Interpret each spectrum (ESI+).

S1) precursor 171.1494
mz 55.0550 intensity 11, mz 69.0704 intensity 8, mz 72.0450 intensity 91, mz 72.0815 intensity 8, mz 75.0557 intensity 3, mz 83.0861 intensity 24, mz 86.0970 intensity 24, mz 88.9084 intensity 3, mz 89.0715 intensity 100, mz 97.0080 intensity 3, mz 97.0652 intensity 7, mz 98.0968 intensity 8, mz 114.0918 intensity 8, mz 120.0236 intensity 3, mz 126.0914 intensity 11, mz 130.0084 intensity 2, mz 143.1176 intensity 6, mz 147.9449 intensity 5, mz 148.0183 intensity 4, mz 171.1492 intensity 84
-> C9H19N2O+; most likely C9H18N2O as [M+H]+. No structure assigned. (p = 0.94). Elutes at 2.9 min.
Annotated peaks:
55.0550: C4H7+ (loss of C5H12N2O)
69.0704: C5H9+ (loss of C4H10N2O)
72.0450: C3H6NO+ (loss of C6H13N)
72.0815: C4H10N+ (loss of C5H9NO)
83.0861: C6H11+ (loss of C3H8N2O)
86.0970: C5H12N+ (loss of C4H7NO)
89.0715: C3H9N2O+ (loss of C6H10)
97.0652: C6H9O+ (loss of C3H10N2)
98.0968: C6H12N+ (loss of C3H7NO)
114.0918: C6H12NO+ (loss of C3H7N)
126.0914: C7H12NO+ (loss of C2H7N)
143.1176: C7H15N2O+ (loss of C2H4)
171.1492: C9H19N2O+ (precursor)
Ranked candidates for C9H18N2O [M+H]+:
3-Cyclohexyl-1,1-dimethylurea, CN(C)C(=O)NC1CCCCC1 (0.24)
something else (0.76)

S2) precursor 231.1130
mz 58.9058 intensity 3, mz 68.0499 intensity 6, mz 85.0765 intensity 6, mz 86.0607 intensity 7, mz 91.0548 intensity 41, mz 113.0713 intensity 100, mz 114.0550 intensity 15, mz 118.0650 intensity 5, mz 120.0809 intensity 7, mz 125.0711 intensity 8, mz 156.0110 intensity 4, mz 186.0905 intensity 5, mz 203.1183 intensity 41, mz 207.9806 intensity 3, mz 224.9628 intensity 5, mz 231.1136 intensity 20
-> C13H15N2O2+; most likely C13H14N2O2 as [M+H]+. No structure assigned. (p = 0.71). Elutes at 2.9 min.
Annotated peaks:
68.0499: C4H6N+ (loss of C9H9NO2)
85.0765: C4H9N2+ (loss of C9H6O2)
86.0607: C4H8NO+ (loss of C9H7NO)
91.0548: C7H7+ (loss of C6H8N2O2)
113.0713: C5H9N2O+ (loss of C8H6O)
114.0550: C5H8NO2+ (loss of C8H7N)
118.0650: C8H8N+ (loss of C5H7NO2)
120.0809: C8H10N+ (loss of C5H5NO2)
125.0711: C6H9N2O+ (loss of C7H6O)
203.1183: C12H15N2O+ (loss of CO)
231.1136: C13H15N2O2+ (precursor)

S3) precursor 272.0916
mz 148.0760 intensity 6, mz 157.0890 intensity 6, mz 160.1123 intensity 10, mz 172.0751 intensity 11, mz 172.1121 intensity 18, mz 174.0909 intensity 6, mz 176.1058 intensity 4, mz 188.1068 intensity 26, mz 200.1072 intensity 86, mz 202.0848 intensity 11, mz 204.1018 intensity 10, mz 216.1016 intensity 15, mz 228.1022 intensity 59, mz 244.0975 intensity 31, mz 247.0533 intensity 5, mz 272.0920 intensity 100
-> Composition C15H14NO4+; not identified further. (p = 0.99). Elutes at 2.9 min.
Annotated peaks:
148.0760: C9H10NO+ (loss of C6H4O3)
172.0751: C11H10NO+ (loss of C4H4O3)
172.1121: C12H14N+ (loss of C3O4)
174.0909: C11H12NO+ (loss of C4H2O3)
188.1068: C12H14NO+ (loss of C3O3)
200.1072: C13H14NO+ (loss of C2O3)
216.1016: C13H14NO2+ (loss of C2O2)
228.1022: C14H14NO2+ (loss of CO2)
244.0975: C14H14NO3+ (loss of CO)
272.0920: C15H14NO4+ (precursor)

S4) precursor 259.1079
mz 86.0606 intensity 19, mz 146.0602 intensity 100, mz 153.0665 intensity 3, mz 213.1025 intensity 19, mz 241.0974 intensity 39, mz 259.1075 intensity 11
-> Composition C14H15N2O3+; not identified further. (p = 1.00). Elutes at 3.0 min.
Annotated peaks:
86.0606: C4H8NO+ (loss of C10H7NO2)
146.0602: C9H8NO+ (loss of C5H7NO2)
213.1025: C13H13N2O+ (loss of CH2O2)
241.0974: C14H13N2O2+ (loss of H2O)
259.1075: C14H15N2O3+ (precursor)
Ranked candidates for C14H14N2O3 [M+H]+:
O=C1C(=Cc2ccccc2)NC(=O)C2(O)CCCN12 (0.14)
O=C1CCCN1C(=O)Cc1c[nH]c2ccc(O)cc12 (in silico) (0.05)
something else (0.81)

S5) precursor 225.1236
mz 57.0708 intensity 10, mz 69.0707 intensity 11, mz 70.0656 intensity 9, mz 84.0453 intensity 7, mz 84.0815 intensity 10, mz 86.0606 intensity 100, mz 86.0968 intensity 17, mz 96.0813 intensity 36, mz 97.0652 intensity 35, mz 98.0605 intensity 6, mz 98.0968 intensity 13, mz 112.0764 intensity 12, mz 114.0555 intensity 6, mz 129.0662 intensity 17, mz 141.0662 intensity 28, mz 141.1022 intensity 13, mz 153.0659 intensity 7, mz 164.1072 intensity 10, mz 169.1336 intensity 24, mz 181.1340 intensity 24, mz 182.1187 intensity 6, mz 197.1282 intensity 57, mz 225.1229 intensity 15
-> Composition C11H17N2O3+; not identified further. (p = 1.00). Elutes at 3.0 min.
Annotated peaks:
57.0708: C4H9+ (loss of C7H8N2O3)
69.0707: C5H9+ (loss of C6H8N2O3)
70.0656: C4H8N+ (loss of C7H9NO3)
84.0453: C4H6NO+ (loss of C7H11NO2)
84.0815: C5H10N+ (loss of C6H7NO3)
86.0606: C4H8NO+ (loss of C7H9NO2)
86.0968: C5H12N+ (loss of C6H5NO3)
96.0813: C6H10N+ (loss of C5H7NO3)
97.0652: C6H9O+ (loss of C5H8N2O2)
98.0605: C5H8NO+ (loss of C6H9NO2)
98.0968: C6H12N+ (loss of C5H5NO3)
112.0764: C6H10NO+ (loss of C5H7NO2)
114.0555: C5H8NO2+ (loss of C6H9NO)
129.0662: C5H9N2O2+ (loss of C6H8O)
141.0662: C6H9N2O2+ (loss of C5H8O)
141.1022: C7H13N2O+ (loss of C4H4O2)
153.0659: C7H9N2O2+ (loss of C4H8O)
164.1072: C10H14NO+ (loss of CH3NO2)
169.1336: C9H17N2O+ (loss of C2O2)
181.1340: C10H17N2O+ (loss of CO2)
182.1187: C10H16NO2+ (loss of HNCO)
197.1282: C10H17N2O2+ (loss of CO)
225.1229: C11H17N2O3+ (precursor)

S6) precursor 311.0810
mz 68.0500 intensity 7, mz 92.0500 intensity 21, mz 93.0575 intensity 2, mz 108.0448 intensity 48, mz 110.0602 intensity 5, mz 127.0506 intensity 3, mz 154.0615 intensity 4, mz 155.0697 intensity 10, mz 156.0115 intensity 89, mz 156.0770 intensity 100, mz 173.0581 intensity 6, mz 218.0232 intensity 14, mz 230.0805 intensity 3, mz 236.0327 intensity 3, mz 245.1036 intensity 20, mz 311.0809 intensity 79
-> C12H14N4O4S, seen as [M+H]+. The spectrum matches Sulfadimethoxine, COc1cc(NS(=O)(=O)c2ccc(N)cc2)nc(OC)n1 (MSI level 2). Alternative with the same formula: Sulfadoxine (COc1ncnc(NS(=O)(=O)c2ccc(N)cc2)c1OC). Compound class: Benzenoids / Benzene and substituted derivatives. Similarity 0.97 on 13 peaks. Elutes at 3.0 min.
Annotated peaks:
92.0500: C6H6N+
108.0448: C6H6NO+
110.0602: C6H8NO+
127.0506: C5H7N2O2+ (loss of C7H8N2O2S)
154.0615: C6H8N3O2+ (loss of C6H7NO2S)
156.0115: C6H6NO2S+ (loss of C6H9N3O2)
156.0770: C6H10N3O2+ (loss of C6H5NO2S)
218.0232: C6H8N3O4S+ (loss of C6H7N)
245.1036: C12H13N4O2+ (loss of H2O2S)
311.0809: C12H15N4O4S+ (precursor)

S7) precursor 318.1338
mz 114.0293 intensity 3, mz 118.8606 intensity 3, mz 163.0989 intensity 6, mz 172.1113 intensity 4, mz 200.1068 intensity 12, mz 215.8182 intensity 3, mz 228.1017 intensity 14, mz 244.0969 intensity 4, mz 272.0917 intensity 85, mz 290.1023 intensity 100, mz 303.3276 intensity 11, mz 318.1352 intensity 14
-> C17H20NO5+; most likely C17H19NO5 as [M+H]+. No structure assigned. (p = 0.86). Elutes at 3.0 min.
Annotated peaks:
200.1068: C13H14NO+ (loss of C4H6O4)
228.1017: C14H14NO2+ (loss of C3H6O3)
244.0969: C14H14NO3+ (loss of C3H6O2)
272.0917: C15H14NO4+ (loss of C2H6O)
290.1023: C15H16NO5+ (loss of C2H4)
318.1352: C17H20NO5+ (precursor)

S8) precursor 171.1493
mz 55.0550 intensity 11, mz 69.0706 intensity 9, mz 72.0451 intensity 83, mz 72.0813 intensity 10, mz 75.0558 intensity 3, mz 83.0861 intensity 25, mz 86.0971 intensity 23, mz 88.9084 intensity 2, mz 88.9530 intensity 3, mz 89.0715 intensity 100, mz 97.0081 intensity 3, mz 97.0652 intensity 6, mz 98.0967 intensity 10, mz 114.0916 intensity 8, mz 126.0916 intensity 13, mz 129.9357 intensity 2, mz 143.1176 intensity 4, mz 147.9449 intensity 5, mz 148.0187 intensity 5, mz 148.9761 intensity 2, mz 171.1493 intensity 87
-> C9H19N2O+; most likely C9H18N2O as [M+H]+. No structure assigned. (p = 0.94). Elutes at 3.0 min.
Annotated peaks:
55.0550: C4H7+ (loss of C5H12N2O)
69.0706: C5H9+ (loss of C4H10N2O)
72.0451: C3H6NO+ (loss of C6H13N)
72.0813: C4H10N+ (loss of C5H9NO)
83.0861: C6H11+ (loss of C3H8N2O)
86.0971: C5H12N+ (loss of C4H7NO)
89.0715: C3H9N2O+ (loss of C6H10)
97.0652: C6H9O+ (loss of C3H10N2)
98.0967: C6H12N+ (loss of C3H7NO)
114.0916: C6H12NO+ (loss of C3H7N)
126.0916: C7H12NO+ (loss of C2H7N)
171.1493: C9H19N2O+ (precursor)
Ranked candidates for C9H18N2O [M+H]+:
3-Cyclohexyl-1,1-dimethylurea, CN(C)C(=O)NC1CCCCC1 (0.24)
something else (0.76)

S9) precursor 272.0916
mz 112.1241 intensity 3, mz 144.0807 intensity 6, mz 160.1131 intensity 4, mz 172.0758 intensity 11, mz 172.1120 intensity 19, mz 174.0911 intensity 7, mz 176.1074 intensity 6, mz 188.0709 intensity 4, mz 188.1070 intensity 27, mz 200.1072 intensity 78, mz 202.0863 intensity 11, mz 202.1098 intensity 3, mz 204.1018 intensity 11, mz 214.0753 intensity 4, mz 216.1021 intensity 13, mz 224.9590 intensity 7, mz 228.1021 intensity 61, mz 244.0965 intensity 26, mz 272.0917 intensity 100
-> Composition C15H14NO4+; not identified further. (p = 0.99). Elutes at 3.0 min.
Annotated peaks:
144.0807: C10H10N+ (loss of C5H4O4)
172.0758: C11H10NO+ (loss of C4H4O3)
172.1120: C12H14N+ (loss of C3O4)
174.0911: C11H12NO+ (loss of C4H2O3)
188.0709: C11H10NO2+ (loss of C4H4O2)
188.1070: C12H14NO+ (loss of C3O3)
200.1072: C13H14NO+ (loss of C2O3)
202.0863: C12H12NO2+ (loss of C3H2O2)
216.1021: C13H14NO2+ (loss of C2O2)
228.1021: C14H14NO2+ (loss of CO2)
244.0965: C14H14NO3+ (loss of CO)
272.0917: C15H14NO4+ (precursor)

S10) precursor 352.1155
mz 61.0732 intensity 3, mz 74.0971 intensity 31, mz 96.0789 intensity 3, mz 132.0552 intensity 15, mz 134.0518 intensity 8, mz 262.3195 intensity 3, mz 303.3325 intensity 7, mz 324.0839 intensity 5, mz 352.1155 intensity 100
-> Not annotated. Elutes at 3.0 min.

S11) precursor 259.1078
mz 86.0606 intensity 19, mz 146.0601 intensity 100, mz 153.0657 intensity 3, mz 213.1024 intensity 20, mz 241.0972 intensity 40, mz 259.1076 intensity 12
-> Composition C14H15N2O3+; not identified further. (p = 1.00). Elutes at 3.1 min.
Annotated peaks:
86.0606: C4H8NO+ (loss of C10H7NO2)
146.0601: C9H8NO+ (loss of C5H7NO2)
213.1024: C13H13N2O+ (loss of CH2O2)
241.0972: C14H13N2O2+ (loss of H2O)
259.1076: C14H15N2O3+ (precursor)
Ranked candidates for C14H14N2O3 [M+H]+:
O=C1C(=Cc2ccccc2)NC(=O)C2(O)CCCN12 (0.14)
O=C1CCCN1C(=O)Cc1c[nH]c2ccc(O)cc12 (in silico) (0.05)
something else (0.81)

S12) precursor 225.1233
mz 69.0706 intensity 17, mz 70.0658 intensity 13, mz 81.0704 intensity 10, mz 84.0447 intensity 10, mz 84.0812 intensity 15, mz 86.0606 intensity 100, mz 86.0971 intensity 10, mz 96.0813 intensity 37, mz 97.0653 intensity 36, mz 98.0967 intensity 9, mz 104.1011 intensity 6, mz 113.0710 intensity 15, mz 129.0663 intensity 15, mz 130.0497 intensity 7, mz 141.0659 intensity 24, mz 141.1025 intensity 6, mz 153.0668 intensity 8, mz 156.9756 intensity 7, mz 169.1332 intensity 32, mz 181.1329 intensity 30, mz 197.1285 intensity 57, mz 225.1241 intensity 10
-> Composition C11H17N2O3+; not identified further. (p = 1.00). Elutes at 3.1 min.
Annotated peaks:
69.0706: C5H9+ (loss of C6H8N2O3)
70.0658: C4H8N+ (loss of C7H9NO3)
81.0704: C6H9+ (loss of C5H8N2O3)
84.0447: C4H6NO+ (loss of C7H11NO2)
84.0812: C5H10N+ (loss of C6H7NO3)
86.0606: C4H8NO+ (loss of C7H9NO2)
86.0971: C5H12N+ (loss of C6H5NO3)
96.0813: C6H10N+ (loss of C5H7NO3)
97.0653: C6H9O+ (loss of C5H8N2O2)
98.0967: C6H12N+ (loss of C5H5NO3)
113.0710: C5H9N2O+ (loss of C6H8O2)
129.0663: C5H9N2O2+ (loss of C6H8O)
130.0497: C5H8NO3+ (loss of C6H9N)
141.0659: C6H9N2O2+ (loss of C5H8O)
141.1025: C7H13N2O+ (loss of C4H4O2)
153.0668: C7H9N2O2+ (loss of C4H8O)
169.1332: C9H17N2O+ (loss of C2O2)
197.1285: C10H17N2O2+ (loss of CO)
225.1241: C11H17N2O3+ (precursor)

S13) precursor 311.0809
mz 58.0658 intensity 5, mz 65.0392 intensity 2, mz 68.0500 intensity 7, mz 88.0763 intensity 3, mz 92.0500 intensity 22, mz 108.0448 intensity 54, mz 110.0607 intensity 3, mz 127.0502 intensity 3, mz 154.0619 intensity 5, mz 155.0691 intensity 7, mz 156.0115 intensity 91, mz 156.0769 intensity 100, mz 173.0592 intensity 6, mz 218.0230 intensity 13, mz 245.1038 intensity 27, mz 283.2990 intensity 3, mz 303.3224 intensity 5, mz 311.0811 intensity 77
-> Neutral formula C12H14N4O4S ([M+H]+); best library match Sulfadimethoxine, SMILES COc1cc(NS(=O)(=O)c2ccc(N)cc2)nc(OC)n1. The isomer Sulfadoxine (COc1ncnc(NS(=O)(=O)c2ccc(N)cc2)c1OC) fits about as well. Class: Benzenoids / Benzene and substituted derivatives. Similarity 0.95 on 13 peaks. Elutes at 3.1 min.
Annotated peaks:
65.0392: C5H5+
68.0500: C4H6N+
92.0500: C6H6N+
108.0448: C6H6NO+
110.0607: C6H8NO+
127.0502: C5H7N2O2+ (loss of C7H8N2O2S)
154.0619: C6H8N3O2+ (loss of C6H7NO2S)
156.0115: C6H6NO2S+ (loss of C6H9N3O2)
156.0769: C6H10N3O2+ (loss of C6H5NO2S)
218.0230: C6H8N3O4S+ (loss of C6H7N)
245.1038: C12H13N4O2+ (loss of H2O2S)
311.0811: C12H15N4O4S+ (precursor)

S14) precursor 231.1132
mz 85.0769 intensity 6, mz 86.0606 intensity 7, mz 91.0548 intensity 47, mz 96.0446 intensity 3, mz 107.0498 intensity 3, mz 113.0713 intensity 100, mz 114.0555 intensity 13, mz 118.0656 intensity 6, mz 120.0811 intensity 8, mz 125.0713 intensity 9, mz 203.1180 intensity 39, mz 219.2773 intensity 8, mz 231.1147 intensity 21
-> C13H15N2O2+; most likely C13H14N2O2 as [M+H]+. No structure assigned. (p = 0.71). Elutes at 3.1 min.
Annotated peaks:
85.0769: C4H9N2+ (loss of C9H6O2)
86.0606: C4H8NO+ (loss of C9H7NO)
91.0548: C7H7+ (loss of C6H8N2O2)
113.0713: C5H9N2O+ (loss of C8H6O)
114.0555: C5H8NO2+ (loss of C8H7N)
118.0656: C8H8N+ (loss of C5H7NO2)
120.0811: C8H10N+ (loss of C5H5NO2)
125.0713: C6H9N2O+ (loss of C7H6O)
203.1180: C12H15N2O+ (loss of CO)
231.1147: C13H15N2O2+ (precursor)

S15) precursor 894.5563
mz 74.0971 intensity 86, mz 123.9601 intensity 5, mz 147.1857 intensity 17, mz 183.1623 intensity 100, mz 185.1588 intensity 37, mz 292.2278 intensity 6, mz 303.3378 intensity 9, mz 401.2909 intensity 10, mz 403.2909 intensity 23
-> Unassigned. Elutes at 3.1 min.

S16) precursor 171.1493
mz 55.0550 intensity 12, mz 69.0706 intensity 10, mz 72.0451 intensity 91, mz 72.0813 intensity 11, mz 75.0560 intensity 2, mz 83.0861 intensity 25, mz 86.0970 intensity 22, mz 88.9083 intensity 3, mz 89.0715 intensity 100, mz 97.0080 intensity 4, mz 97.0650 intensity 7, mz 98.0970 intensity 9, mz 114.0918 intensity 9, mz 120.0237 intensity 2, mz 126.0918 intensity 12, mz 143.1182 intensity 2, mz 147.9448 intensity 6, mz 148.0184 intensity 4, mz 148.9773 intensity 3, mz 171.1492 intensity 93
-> C9H19N2O+; most likely C9H18N2O as [M+H]+. No structure assigned. (p = 0.94). Elutes at 3.1 min.
Annotated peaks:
55.0550: C4H7+ (loss of C5H12N2O)
69.0706: C5H9+ (loss of C4H10N2O)
72.0451: C3H6NO+ (loss of C6H13N)
72.0813: C4H10N+ (loss of C5H9NO)
83.0861: C6H11+ (loss of C3H8N2O)
86.0970: C5H12N+ (loss of C4H7NO)
89.0715: C3H9N2O+ (loss of C6H10)
97.0650: C6H9O+ (loss of C3H10N2)
98.0970: C6H12N+ (loss of C3H7NO)
114.0918: C6H12NO+ (loss of C3H7N)
126.0918: C7H12NO+ (loss of C2H7N)
171.1492: C9H19N2O+ (precursor)
Ranked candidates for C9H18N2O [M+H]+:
3-Cyclohexyl-1,1-dimethylurea, CN(C)C(=O)NC1CCCCC1 (0.24)
something else (0.76)

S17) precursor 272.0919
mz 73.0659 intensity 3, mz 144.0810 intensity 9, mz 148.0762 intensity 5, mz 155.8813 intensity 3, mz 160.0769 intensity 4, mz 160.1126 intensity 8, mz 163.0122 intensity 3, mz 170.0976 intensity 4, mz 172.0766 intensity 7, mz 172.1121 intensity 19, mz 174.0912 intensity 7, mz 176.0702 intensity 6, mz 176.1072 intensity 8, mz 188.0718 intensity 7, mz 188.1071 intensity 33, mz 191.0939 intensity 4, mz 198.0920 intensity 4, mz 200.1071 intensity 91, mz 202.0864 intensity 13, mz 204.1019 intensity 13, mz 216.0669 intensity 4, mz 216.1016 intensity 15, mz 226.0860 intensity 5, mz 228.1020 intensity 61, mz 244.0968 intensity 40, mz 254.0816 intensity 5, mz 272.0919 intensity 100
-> Composition C15H14NO4+; not identified further. (p = 0.99). Elutes at 3.1 min.
Annotated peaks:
144.0810: C10H10N+ (loss of C5H4O4)
148.0762: C9H10NO+ (loss of C6H4O3)
160.0769: C10H10NO+ (loss of C5H4O3)
170.0976: C12H12N+ (loss of C3H2O4)
172.0766: C11H10NO+ (loss of C4H4O3)
172.1121: C12H14N+ (loss of C3O4)
174.0912: C11H12NO+ (loss of C4H2O3)
176.0702: C10H10NO2+ (loss of C5H4O2)
188.0718: C11H10NO2+ (loss of C4H4O2)
188.1071: C12H14NO+ (loss of C3O3)
198.0920: C13H12NO+ (loss of C2H2O3)
200.1071: C13H14NO+ (loss of C2O3)
202.0864: C12H12NO2+ (loss of C3H2O2)
216.0669: C12H10NO3+ (loss of C3H4O)
216.1016: C13H14NO2+ (loss of C2O2)
226.0860: C14H12NO2+ (loss of CH2O2)
228.1020: C14H14NO2+ (loss of CO2)
244.0968: C14H14NO3+ (loss of CO)
254.0816: C15H12NO3+ (loss of H2O)
272.0919: C15H14NO4+ (precursor)

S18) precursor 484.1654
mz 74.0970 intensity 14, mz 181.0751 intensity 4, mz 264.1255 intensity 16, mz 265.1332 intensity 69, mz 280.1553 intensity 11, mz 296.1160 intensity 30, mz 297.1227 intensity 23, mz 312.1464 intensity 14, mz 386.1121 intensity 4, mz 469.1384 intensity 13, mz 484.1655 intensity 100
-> No confident match or formula. Elutes at 3.1 min.

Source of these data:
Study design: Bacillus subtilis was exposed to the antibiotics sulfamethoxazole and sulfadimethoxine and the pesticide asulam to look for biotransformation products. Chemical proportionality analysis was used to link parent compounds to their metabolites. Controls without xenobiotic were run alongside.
Sample: run type: pooled QC
Project: ChemProp2-Xenobiotic Metabolism
Accession: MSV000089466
